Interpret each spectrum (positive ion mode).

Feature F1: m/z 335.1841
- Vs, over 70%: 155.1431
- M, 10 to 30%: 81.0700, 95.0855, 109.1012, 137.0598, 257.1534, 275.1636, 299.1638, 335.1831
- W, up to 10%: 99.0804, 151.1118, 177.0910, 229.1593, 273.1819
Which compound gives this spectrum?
Best ion formula, uncertain: C19H27O5+. Retention 279 s.
Assigned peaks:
81.0700 = C6H9+
95.0855 = C7H11+
99.0804 = C6H11O+
109.1012 = C8H13+
137.0598 = C8H9O2+
151.1118 = C10H15O+
155.1431 = C10H19O+
177.0910 = C11H13O2+
229.1593 = C16H21O+
257.1534 = C17H21O2+
275.1636 = C17H23O3+
299.1638 = C19H23O3+
335.1831 = C19H27O5+ (precursor)

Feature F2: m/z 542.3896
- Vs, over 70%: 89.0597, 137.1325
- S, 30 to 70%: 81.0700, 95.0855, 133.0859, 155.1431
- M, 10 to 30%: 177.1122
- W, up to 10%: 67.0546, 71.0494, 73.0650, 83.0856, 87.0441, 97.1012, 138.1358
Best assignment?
Ion C26H56NO10+, likely [M+NH4]+ of C26H52O10; structure open. Retention 280 s.
Assigned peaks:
67.0546 = C5H7+
71.0494 = C4H7O+
73.0650 = C4H9O+
81.0700 = C6H9+
83.0856 = C6H11+
87.0441 = C4H7O2+
89.0597 = C4H9O2+
95.0855 = C7H11+
97.1012 = C7H13+
137.1325 = C10H17+
155.1431 = C10H19O+
177.1122 = C8H17O4+

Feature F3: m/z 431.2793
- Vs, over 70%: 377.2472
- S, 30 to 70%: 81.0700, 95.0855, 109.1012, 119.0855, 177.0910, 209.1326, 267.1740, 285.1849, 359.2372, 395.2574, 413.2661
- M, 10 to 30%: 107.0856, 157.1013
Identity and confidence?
The ion is best explained as C26H39O5+. Retention 285 s.
Assigned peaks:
81.0700 = C6H9+
95.0855 = C7H11+
107.0856 = C8H11+
109.1012 = C8H13+
119.0855 = C9H11+
157.1013 = C12H13+
177.0910 = C11H13O2+
209.1326 = C16H17+
267.1740 = C19H23O+
285.1849 = C19H25O2+
359.2372 = C26H31O+
377.2472 = C26H33O2+
395.2574 = C26H35O3+

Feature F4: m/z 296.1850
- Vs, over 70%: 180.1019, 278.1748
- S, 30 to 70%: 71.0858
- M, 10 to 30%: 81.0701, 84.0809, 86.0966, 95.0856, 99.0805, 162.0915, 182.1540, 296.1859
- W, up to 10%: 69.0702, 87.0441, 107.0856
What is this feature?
Ion C16H26NO4+, likely [M+H]+ of C16H25NO4; structure open. Retention 286 s.
Assigned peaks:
69.0702 = C5H9+
71.0858 = C5H11+
81.0701 = C6H9+
84.0809 = C5H10N+
86.0966 = C5H12N+
87.0441 = C4H7O2+
95.0856 = C7H11+
99.0805 = C6H11O+
107.0856 = C8H11+
162.0915 = C10H12NO+
180.1019 = C10H14NO2+
182.1540 = C11H20NO+
278.1748 = C16H24NO3+
296.1859 = C16H26NO4+ (precursor)

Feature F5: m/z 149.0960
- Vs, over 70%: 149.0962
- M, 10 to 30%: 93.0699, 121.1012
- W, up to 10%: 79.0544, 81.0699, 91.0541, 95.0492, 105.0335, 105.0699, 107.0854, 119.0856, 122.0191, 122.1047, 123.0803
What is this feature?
Ion formula C10H13O+; adduct and structure open. Retention 287 s.
Assigned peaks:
79.0544 = C6H7+
81.0699 = C6H9+
91.0541 = C7H7+
93.0699 = C7H9+
95.0492 = C6H7O+
105.0335 = C7H5O+
105.0699 = C8H9+
107.0854 = C8H11+
119.0856 = C9H11+
123.0803 = C8H11O+
149.0962 = C10H13O+ (precursor)

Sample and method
Organism: Homo sapiens
MS platform: Q Exactive
Study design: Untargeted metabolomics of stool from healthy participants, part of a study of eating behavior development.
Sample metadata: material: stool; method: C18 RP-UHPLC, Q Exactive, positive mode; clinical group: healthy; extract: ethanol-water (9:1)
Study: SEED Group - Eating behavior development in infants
